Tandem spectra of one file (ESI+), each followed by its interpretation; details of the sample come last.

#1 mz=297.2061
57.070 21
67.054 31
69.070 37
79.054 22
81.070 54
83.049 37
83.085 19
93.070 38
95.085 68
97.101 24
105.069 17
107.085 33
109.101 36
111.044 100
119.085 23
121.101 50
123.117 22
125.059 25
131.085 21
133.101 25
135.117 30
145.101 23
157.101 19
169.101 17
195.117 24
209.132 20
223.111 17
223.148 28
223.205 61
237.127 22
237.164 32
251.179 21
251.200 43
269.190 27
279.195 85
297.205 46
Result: Composition C17H29O4+; not identified further. RT 10.6 min.
Assigned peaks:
- m/z 297.205 precursor
- m/z 279.195 C17H27O3+ (H2O lost)
- m/z 251.200 C16H27O2+ (CH2O2 lost)
- m/z 223.205 C15H27O+ (C2H2O3 lost)
- m/z 209.132 C16H17+ (CH12O4 lost)
- m/z 195.117 C15H15+
- m/z 157.101 C12H13+
- m/z 145.101 C11H13+
- m/z 135.117 C10H15+
- m/z 133.101 C10H13+
- m/z 131.085 C10H11+
- m/z 125.059 C7H9O2+
- m/z 123.117 C9H15+
- m/z 121.101 C9H13+
- m/z 119.085 C9H11+
- m/z 111.044 C6H7O2+
- m/z 109.101 C8H13+
- m/z 107.085 C8H11+
- m/z 105.069 C8H9+
- m/z 97.101 C7H13+
- m/z 95.085 C7H11+
- m/z 93.070 C7H9+
- m/z 83.085 C6H11+
- m/z 83.049 C5H7O+
- m/z 81.070 C6H9+
- m/z 79.054 C6H7+
- m/z 69.070 C5H9+
- m/z 67.054 C5H7+
- m/z 57.070 C4H9+

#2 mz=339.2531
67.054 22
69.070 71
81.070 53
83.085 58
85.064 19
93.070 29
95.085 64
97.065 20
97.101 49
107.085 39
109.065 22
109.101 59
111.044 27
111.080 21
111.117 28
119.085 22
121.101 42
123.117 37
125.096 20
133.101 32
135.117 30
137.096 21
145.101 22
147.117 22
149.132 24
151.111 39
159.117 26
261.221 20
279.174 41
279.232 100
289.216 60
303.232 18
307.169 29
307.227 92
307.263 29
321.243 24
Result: Composition C20H35O4+; not identified further. RT 10.6 min.
Assigned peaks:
- m/z 321.243 C20H33O3+ (H2O lost)
- m/z 307.227 C19H31O3+ (CH4O lost)
- m/z 303.232 C20H31O2+ (2 H2O lost)
- m/z 289.216 C19H29O2+ (CH6O2 lost)
- m/z 279.232 C18H31O2+ (C2H4O2 lost)
- m/z 261.221 C18H29O+ (C2H6O3 lost)
- m/z 159.117 C12H15+
- m/z 151.111 C10H15O+
- m/z 149.132 C11H17+
- m/z 147.117 C11H15+
- m/z 145.101 C11H13+
- m/z 137.096 C9H13O+
- m/z 135.117 C10H15+
- m/z 133.101 C10H13+
- m/z 125.096 C8H13O+
- m/z 123.117 C9H15+
- m/z 121.101 C9H13+
- m/z 119.085 C9H11+
- m/z 111.117 C8H15+
- m/z 111.080 C7H11O+
- m/z 111.044 C6H7O2+
- m/z 109.101 C8H13+
- m/z 109.065 C7H9O+
- m/z 107.085 C8H11+
- m/z 97.101 C7H13+
- m/z 97.065 C6H9O+
- m/z 95.085 C7H11+
- m/z 93.070 C7H9+
- m/z 85.064 C5H9O+
- m/z 83.085 C6H11+
- m/z 81.070 C6H9+
- m/z 69.070 C5H9+
- m/z 67.054 C5H7+

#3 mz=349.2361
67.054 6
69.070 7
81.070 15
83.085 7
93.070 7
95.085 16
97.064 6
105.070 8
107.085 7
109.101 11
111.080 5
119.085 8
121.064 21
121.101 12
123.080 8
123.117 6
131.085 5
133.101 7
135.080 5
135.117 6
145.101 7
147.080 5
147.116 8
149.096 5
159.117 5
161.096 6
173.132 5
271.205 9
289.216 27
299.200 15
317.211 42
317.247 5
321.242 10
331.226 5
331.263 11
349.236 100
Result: Best ion formula, uncertain: C21H33O4+. RT 10.6 min.
Assigned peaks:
- m/z 349.236 precursor
- m/z 331.226 C21H31O3+ (H2O lost)
- m/z 321.242 C20H33O3+ (CO lost)
- m/z 317.211 C20H29O3+ (CH4O lost)
- m/z 299.200 C20H27O2+ (CH6O2 lost)
- m/z 289.216 C19H29O2+ (C2H4O2 lost)
- m/z 271.205 C19H27O+ (C2H6O3 lost)
- m/z 173.132 C13H17+
- m/z 161.096 C11H13O+
- m/z 159.117 C12H15+
- m/z 149.096 C10H13O+
- m/z 147.116 C11H15+
- m/z 147.080 C10H11O+
- m/z 145.101 C11H13+
- m/z 135.117 C10H15+
- m/z 135.080 C9H11O+
- m/z 133.101 C10H13+
- m/z 131.085 C10H11+
- m/z 123.117 C9H15+
- m/z 123.080 C8H11O+
- m/z 121.101 C9H13+
- m/z 121.064 C8H9O+
- m/z 119.085 C9H11+
- m/z 111.080 C7H11O+
- m/z 109.101 C8H13+
- m/z 107.085 C8H11+
- m/z 105.070 C8H9+
- m/z 97.064 C6H9O+
- m/z 95.085 C7H11+
- m/z 93.070 C7H9+
- m/z 83.085 C6H11+
- m/z 81.070 C6H9+
- m/z 69.070 C5H9+
- m/z 67.054 C5H7+

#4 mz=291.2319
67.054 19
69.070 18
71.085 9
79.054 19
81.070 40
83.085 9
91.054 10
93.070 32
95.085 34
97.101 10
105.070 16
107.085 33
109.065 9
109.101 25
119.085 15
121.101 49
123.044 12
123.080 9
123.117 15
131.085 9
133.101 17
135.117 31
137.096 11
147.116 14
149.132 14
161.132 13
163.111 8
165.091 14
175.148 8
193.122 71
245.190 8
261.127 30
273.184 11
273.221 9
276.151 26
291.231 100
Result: Composition C19H31O2+; not identified further. RT 10.6 min.
Assigned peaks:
- m/z 291.231 precursor
- m/z 273.221 C19H29O+ (H2O lost)
- m/z 245.190 C17H25O+ (C2H6O lost)
- m/z 193.122 C12H17O2+ (C7H14 lost)
- m/z 175.148 C13H19+
- m/z 165.091 C10H13O2+
- m/z 163.111 C11H15O+
- m/z 161.132 C12H17+
- m/z 149.132 C11H17+
- m/z 147.116 C11H15+
- m/z 137.096 C9H13O+
- m/z 135.117 C10H15+
- m/z 133.101 C10H13+
- m/z 131.085 C10H11+
- m/z 123.117 C9H15+
- m/z 123.080 C8H11O+
- m/z 123.044 C7H7O2+
- m/z 121.101 C9H13+
- m/z 119.085 C9H11+
- m/z 109.101 C8H13+
- m/z 109.065 C7H9O+
- m/z 107.085 C8H11+
- m/z 105.070 C8H9+
- m/z 97.101 C7H13+
- m/z 95.085 C7H11+
- m/z 93.070 C7H9+
- m/z 91.054 C7H7+
- m/z 83.085 C6H11+
- m/z 81.070 C6H9+
- m/z 79.054 C6H7+
- m/z 71.085 C5H11+
- m/z 69.070 C5H9+
- m/z 67.054 C5H7+

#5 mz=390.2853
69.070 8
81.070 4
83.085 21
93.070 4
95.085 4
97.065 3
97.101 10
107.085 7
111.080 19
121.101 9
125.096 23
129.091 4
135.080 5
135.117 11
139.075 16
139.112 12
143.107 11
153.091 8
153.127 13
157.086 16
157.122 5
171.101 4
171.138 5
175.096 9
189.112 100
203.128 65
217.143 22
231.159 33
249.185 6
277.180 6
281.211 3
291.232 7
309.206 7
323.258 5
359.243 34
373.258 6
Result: Ion C20H40NO6+, likely [M+NH4]+ of C20H36O6; structure open. RT 10.6 min.
Assigned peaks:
- m/z 373.258 C20H37O6+ (NH3 lost)
- m/z 359.243 C19H35O6+ (CH5N lost)
- m/z 309.206 C18H29O4+ (C2H11NO2 lost)
- m/z 291.232 C19H31O2+ (CH9NO4 lost)
- m/z 277.180 C17H25O3+
- m/z 231.159 C12H23O4+
- m/z 217.143 C11H21O4+
- m/z 203.128 C10H19O4+
- m/z 189.112 C9H17O4+
- m/z 175.096 C8H15O4+
- m/z 171.138 C10H19O2+
- m/z 157.122 C9H17O2+
- m/z 157.086 C8H13O3+
- m/z 153.127 C10H17O+
- m/z 153.091 C9H13O2+
- m/z 143.107 C8H15O2+
- m/z 139.112 C9H15O+
- m/z 139.075 C8H11O2+
- m/z 135.117 C10H15+
- m/z 135.080 C9H11O+
- m/z 125.096 C8H13O+
- m/z 121.101 C9H13+
- m/z 111.080 C7H11O+
- m/z 107.085 C8H11+
- m/z 97.101 C7H13+
- m/z 95.085 C7H11+
- m/z 93.070 C7H9+
- m/z 83.085 C6H11+
- m/z 69.070 C5H9+

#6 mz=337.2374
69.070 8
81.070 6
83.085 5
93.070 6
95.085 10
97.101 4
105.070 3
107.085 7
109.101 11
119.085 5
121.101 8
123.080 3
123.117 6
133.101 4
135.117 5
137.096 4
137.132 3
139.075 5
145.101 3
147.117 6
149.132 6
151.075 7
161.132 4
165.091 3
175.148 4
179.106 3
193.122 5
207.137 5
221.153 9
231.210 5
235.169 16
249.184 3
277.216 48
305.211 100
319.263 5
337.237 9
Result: Composition C20H33O4+; not identified further. RT 10.7 min.
Assigned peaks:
- m/z 337.237 precursor
- m/z 305.211 C19H29O3+ (CH4O lost)
- m/z 277.216 C18H29O2+ (C2H4O2 lost)
- m/z 235.169 C15H23O2+
- m/z 231.210 C17H27+
- m/z 221.153 C14H21O2+
- m/z 207.137 C13H19O2+
- m/z 193.122 C12H17O2+
- m/z 175.148 C13H19+
- m/z 161.132 C12H17+
- m/z 151.075 C9H11O2+
- m/z 149.132 C11H17+
- m/z 147.117 C11H15+
- m/z 139.075 C8H11O2+
- m/z 137.096 C9H13O+
- m/z 135.117 C10H15+
- m/z 123.117 C9H15+
- m/z 121.101 C9H13+
- m/z 119.085 C9H11+
- m/z 109.101 C8H13+
- m/z 107.085 C8H11+
- m/z 95.085 C7H11+
- m/z 93.070 C7H9+
- m/z 83.085 C6H11+
- m/z 81.070 C6H9+
- m/z 69.070 C5H9+

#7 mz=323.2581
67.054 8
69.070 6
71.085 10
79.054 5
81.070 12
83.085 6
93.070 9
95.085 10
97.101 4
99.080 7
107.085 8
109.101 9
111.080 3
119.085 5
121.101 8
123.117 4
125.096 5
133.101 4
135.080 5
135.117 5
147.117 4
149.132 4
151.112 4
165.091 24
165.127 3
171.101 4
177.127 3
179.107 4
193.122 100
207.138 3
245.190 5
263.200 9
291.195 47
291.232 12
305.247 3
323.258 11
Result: Composition C20H35O3+; not identified further. RT 10.6 min.
Assigned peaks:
- m/z 323.258 precursor
- m/z 291.232 C19H31O2+ (CH4O lost)
- m/z 263.200 C17H27O2+ (C3H8O lost)
- m/z 245.190 C17H25O+ (C3H10O2 lost)
- m/z 193.122 C12H17O2+
- m/z 171.101 C9H15O3+
- m/z 165.091 C10H13O2+
- m/z 151.112 C10H15O+
- m/z 147.117 C11H15+
- m/z 135.117 C10H15+
- m/z 135.080 C9H11O+
- m/z 125.096 C8H13O+
- m/z 121.101 C9H13+
- m/z 119.085 C9H11+
- m/z 109.101 C8H13+
- m/z 107.085 C8H11+
- m/z 99.080 C6H11O+
- m/z 97.101 C7H13+
- m/z 95.085 C7H11+
- m/z 93.070 C7H9+
- m/z 83.085 C6H11+
- m/z 81.070 C6H9+
- m/z 79.054 C6H7+
- m/z 71.085 C5H11+
- m/z 69.070 C5H9+
- m/z 67.054 C5H7+

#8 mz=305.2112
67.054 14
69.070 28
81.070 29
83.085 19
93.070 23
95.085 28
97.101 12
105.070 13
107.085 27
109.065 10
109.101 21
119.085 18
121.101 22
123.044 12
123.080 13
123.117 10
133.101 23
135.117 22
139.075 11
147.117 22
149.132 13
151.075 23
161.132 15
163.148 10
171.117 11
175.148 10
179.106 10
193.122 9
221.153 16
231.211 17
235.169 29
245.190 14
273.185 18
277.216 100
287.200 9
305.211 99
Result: Level 3: related to FA 18:4, with +CO (+27.9949 Da). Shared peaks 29, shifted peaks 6. So [M+H]+ of C19H28O3. The link is tentative. Co-elutes with scan 6, which gives this ion as a fragment: possibly formed in the source. RT 10.7 min.
Assigned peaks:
- m/z 305.211 precursor
- m/z 287.200 C19H27O2+ (H2O lost)
- m/z 277.216 C18H29O2+ (CO lost)
- m/z 221.153 C14H21O2+ (C5H8O lost)
- m/z 193.122 C12H17O2+
- m/z 179.106 C11H15O2+
- m/z 175.148 C13H19+
- m/z 171.117 C13H15+
- m/z 163.148 C12H19+
- m/z 161.132 C12H17+
- m/z 151.075 C9H11O2+
- m/z 149.132 C11H17+
- m/z 147.117 C11H15+
- m/z 139.075 C8H11O2+
- m/z 135.117 C10H15+
- m/z 133.101 C10H13+
- m/z 123.117 C9H15+
- m/z 123.080 C8H11O+
- m/z 123.044 C7H7O2+
- m/z 121.101 C9H13+
- m/z 119.085 C9H11+
- m/z 109.101 C8H13+
- m/z 109.065 C7H9O+
- m/z 107.085 C8H11+
- m/z 105.070 C8H9+
- m/z 97.101 C7H13+
- m/z 95.085 C7H11+
- m/z 93.070 C7H9+
- m/z 83.085 C6H11+
- m/z 81.070 C6H9+
- m/z 69.070 C5H9+
- m/z 67.054 C5H7+

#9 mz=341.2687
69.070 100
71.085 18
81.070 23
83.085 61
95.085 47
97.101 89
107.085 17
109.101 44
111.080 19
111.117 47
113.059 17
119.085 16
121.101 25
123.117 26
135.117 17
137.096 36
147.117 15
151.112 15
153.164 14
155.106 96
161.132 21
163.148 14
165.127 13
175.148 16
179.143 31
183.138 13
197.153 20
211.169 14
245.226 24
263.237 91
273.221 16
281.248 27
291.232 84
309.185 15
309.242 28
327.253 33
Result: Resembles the [M+H-H2O]+ spectrum of FA 18:1;O methyl ester (m/z 295.2632); the precursor differs by +CH2O2. (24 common, 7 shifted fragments) That gives C20H37O4+. The formula is firmer than the structure. RT 10.7 min.
Assigned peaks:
- m/z 309.242 C19H33O3+ (CH4O lost)
- m/z 291.232 C19H31O2+ (CH6O2 lost)
- m/z 263.237 C18H31O+ (C2H6O3 lost)
- m/z 245.226 C18H29+ (C2H8O4 lost)
- m/z 211.169 C13H23O2+
- m/z 197.153 C12H21O2+
- m/z 183.138 C11H19O2+
- m/z 179.143 C12H19O+
- m/z 175.148 C13H19+
- m/z 165.127 C11H17O+
- m/z 163.148 C12H19+
- m/z 161.132 C12H17+
- m/z 155.106 C9H15O2+
- m/z 151.112 C10H15O+
- m/z 147.117 C11H15+
- m/z 137.096 C9H13O+
- m/z 135.117 C10H15+
- m/z 123.117 C9H15+
- m/z 121.101 C9H13+
- m/z 119.085 C9H11+
- m/z 113.059 C6H9O2+
- m/z 111.117 C8H15+
- m/z 111.080 C7H11O+
- m/z 109.101 C8H13+
- m/z 107.085 C8H11+
- m/z 97.101 C7H13+
- m/z 95.085 C7H11+
- m/z 83.085 C6H11+
- m/z 81.070 C6H9+
- m/z 71.085 C5H11+
- m/z 69.070 C5H9+

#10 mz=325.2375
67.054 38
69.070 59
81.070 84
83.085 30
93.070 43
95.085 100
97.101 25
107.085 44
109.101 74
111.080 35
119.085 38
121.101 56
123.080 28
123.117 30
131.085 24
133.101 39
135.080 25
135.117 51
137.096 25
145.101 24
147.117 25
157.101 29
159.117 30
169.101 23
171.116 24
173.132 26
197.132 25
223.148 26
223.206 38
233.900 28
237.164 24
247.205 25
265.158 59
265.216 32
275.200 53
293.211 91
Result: Composition C19H33O4+; not identified further. RT 10.6 min.
Assigned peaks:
- m/z 293.211 C18H29O3+ (CH4O lost)
- m/z 275.200 C18H27O2+ (CH6O2 lost)
- m/z 265.216 C17H29O2+ (C2H4O2 lost)
- m/z 247.205 C17H27O+ (C2H6O3 lost)
- m/z 237.164 C18H21+ (CH12O4 lost)
- m/z 223.206 C15H27O+
- m/z 223.148 C17H19+
- m/z 173.132 C13H17+
- m/z 171.116 C13H15+
- m/z 169.101 C13H13+
- m/z 159.117 C12H15+
- m/z 157.101 C12H13+
- m/z 147.117 C11H15+
- m/z 145.101 C11H13+
- m/z 137.096 C9H13O+
- m/z 135.117 C10H15+
- m/z 135.080 C9H11O+
- m/z 133.101 C10H13+
- m/z 131.085 C10H11+
- m/z 123.117 C9H15+
- m/z 123.080 C8H11O+
- m/z 121.101 C9H13+
- m/z 119.085 C9H11+
- m/z 111.080 C7H11O+
- m/z 109.101 C8H13+
- m/z 107.085 C8H11+
- m/z 97.101 C7H13+
- m/z 95.085 C7H11+
- m/z 93.070 C7H9+
- m/z 83.085 C6H11+
- m/z 81.070 C6H9+
- m/z 69.070 C5H9+
- m/z 67.054 C5H7+

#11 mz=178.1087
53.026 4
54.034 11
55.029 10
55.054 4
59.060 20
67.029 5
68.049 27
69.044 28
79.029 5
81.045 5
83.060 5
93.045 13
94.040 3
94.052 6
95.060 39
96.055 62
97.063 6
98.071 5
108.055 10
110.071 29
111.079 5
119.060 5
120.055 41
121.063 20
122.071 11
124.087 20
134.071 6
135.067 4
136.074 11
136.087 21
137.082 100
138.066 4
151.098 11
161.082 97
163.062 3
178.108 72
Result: Composition C8H12N5+; not identified further. RT 10.7 min.
Assigned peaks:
- m/z 178.108 precursor
- m/z 161.082 C8H9N4+ (NH3 lost)
- m/z 151.098 C7H11N4+ (HCN lost)
- m/z 137.082 C6H9N4+ (C2H3N lost)
- m/z 136.087 C7H10N3+ (CH2N2 lost)
- m/z 136.074 C6H8N4+•
- m/z 134.071 C7H8N3+ (CH4N2 lost)
- m/z 124.087 C6H10N3+ (C2H2N2 lost)
- m/z 122.071 C6H8N3+ (C2H4N2 lost)
- m/z 121.063 C6H7N3+•
- m/z 120.055 C6H6N3+ (C2H6N2 lost)
- m/z 119.060 C7H7N2+ (CH5N3 lost)
- m/z 110.071 C5H8N3+ (C3H4N2 lost)
- m/z 108.055 C5H6N3+ (C3H6N2 lost)
- m/z 98.071 C4H8N3+ (C4H4N2 lost)
- m/z 96.055 C4H6N3+ (C4H6N2 lost)
- m/z 95.060 C5H7N2+ (C3H5N3 lost)
- m/z 93.045 C5H5N2+ (C3H7N3 lost)
- m/z 83.060 C4H7N2+ (C4H5N3 lost)
- m/z 81.045 C4H5N2+ (C4H7N3 lost)
- m/z 79.029 C4H3N2+ (C4H9N3 lost)
- m/z 69.044 C3H5N2+
- m/z 68.049 C4H6N+
- m/z 67.029 C3H3N2+
- m/z 59.060 C2H7N2+
- m/z 55.029 C2H3N2+
- m/z 54.034 C3H4N+

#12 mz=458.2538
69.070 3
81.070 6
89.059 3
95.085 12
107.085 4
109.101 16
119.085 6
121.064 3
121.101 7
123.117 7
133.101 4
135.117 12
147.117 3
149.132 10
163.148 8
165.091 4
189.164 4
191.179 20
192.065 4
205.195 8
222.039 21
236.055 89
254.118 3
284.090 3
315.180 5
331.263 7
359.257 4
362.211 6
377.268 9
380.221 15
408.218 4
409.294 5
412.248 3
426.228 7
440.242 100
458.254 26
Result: Composition C26H36NO6+; not identified further. RT 10.7 min.
Assigned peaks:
- m/z 458.254 precursor
- m/z 440.242 C26H34NO5+ (H2O lost)
- m/z 380.221 C24H30NO3+ (C2H6O3 lost)
- m/z 362.211 C24H28NO2+ (C2H8O4 lost)
- m/z 315.180 C16H27O6+
- m/z 236.055 C11H10NO5+
- m/z 222.039 C10H8NO5+
- m/z 205.195 C15H25+
- m/z 192.065 C10H10NO3+
- m/z 191.179 C14H23+
- m/z 163.148 C12H19+
- m/z 149.132 C11H17+
- m/z 135.117 C10H15+
- m/z 123.117 C9H15+
- m/z 121.101 C9H13+
- m/z 119.085 C9H11+
- m/z 109.101 C8H13+
- m/z 95.085 C7H11+
- m/z 81.070 C6H9+

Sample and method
Mass spectrometer: Orbitrap Fusion Lumos
Preparation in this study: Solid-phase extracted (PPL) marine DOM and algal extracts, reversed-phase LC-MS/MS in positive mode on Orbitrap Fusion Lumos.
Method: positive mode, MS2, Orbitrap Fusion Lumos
Material: marine dissolved organic matter
Data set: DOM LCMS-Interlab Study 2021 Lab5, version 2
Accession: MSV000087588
